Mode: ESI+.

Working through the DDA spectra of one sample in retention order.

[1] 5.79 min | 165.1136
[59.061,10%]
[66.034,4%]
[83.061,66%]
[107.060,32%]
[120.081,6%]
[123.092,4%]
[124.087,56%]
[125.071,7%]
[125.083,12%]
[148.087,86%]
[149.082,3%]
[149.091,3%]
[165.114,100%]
Composition C8H13N4+; not identified further.
Fragment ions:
  165.114: C8H13N4+ (precursor)
  148.087: C8H10N3+ loss of NH3
  125.083: C5H9N4+ loss of C3H4
  124.087: C6H10N3+ loss of C2H3N
  123.092: C7H11N2+ loss of CH2N2
  107.060: C6H7N2+ loss of C2H6N2
  83.061: C4H7N2+ loss of C4H6N2
  66.034: C4H4N+ loss of C4H9N3
  59.061: C2H7N2+ loss of C6H6N2

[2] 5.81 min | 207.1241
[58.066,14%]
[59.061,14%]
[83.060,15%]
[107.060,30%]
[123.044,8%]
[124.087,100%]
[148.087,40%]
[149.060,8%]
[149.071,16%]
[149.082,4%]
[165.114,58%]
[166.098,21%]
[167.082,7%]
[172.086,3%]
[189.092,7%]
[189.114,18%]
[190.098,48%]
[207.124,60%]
Composition C10H15N4O+; not identified further.
Fragment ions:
  207.124: C10H15N4O+ (precursor)
  190.098: C10H12N3O+ loss of NH3
  189.114: C10H13N4+ loss of H2O
  166.098: C8H12N3O+ loss of C2H3N
  165.114: C8H13N4+ loss of C2H2O
  149.071: C8H9N2O+ loss of C2H6N2
  148.087: C8H10N3+ loss of C2H5NO
  124.087: C6H10N3+ loss of C4H5NO
  107.060: C6H7N2+ loss of C4H8N2O
  83.060: C4H7N2+ loss of C6H8N2O
  59.061: C2H7N2+ loss of C8H8N2O
  58.066: C3H8N+ loss of C7H7N3O

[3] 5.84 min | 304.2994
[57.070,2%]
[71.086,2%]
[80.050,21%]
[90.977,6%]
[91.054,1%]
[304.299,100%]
Cetylpyridinium, CCCCCCCCCCCCCCCC[n+]1ccccc1 or a close isomer (C21H38N, [M]+). Class: Pyridines and derivatives.
Chance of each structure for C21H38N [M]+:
  Cetylpyridinium, CCCCCCCCCCCCCCCC[n+]1ccccc1 (0.94)
  none of these (0.06)
Fragment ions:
  304.299: C21H38N+ (precursor)
  91.054: C7H7+
  80.050: C5H6N+
  71.086: C5H11+
  57.070: C4H9+

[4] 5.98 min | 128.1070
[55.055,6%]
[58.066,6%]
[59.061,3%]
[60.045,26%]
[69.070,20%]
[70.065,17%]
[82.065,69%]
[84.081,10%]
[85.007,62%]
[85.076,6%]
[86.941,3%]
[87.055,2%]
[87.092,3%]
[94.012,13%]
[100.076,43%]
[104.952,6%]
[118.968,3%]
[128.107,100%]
Composition C7H14NO+; not identified further.
Fragment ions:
  128.107: C7H14NO+ (precursor)
  100.076: C5H10NO+ loss of C2H4
  84.081: C5H10N+ loss of C2H4O
  82.065: C5H8N+ loss of C2H6O
  70.065: C4H8N+ loss of C3H6O
  69.070: C5H9+ loss of C2H5NO
  60.045: C2H6NO+ loss of C5H8
  58.066: C3H8N+ loss of C4H6O
  55.055: C4H7+ loss of C3H7NO
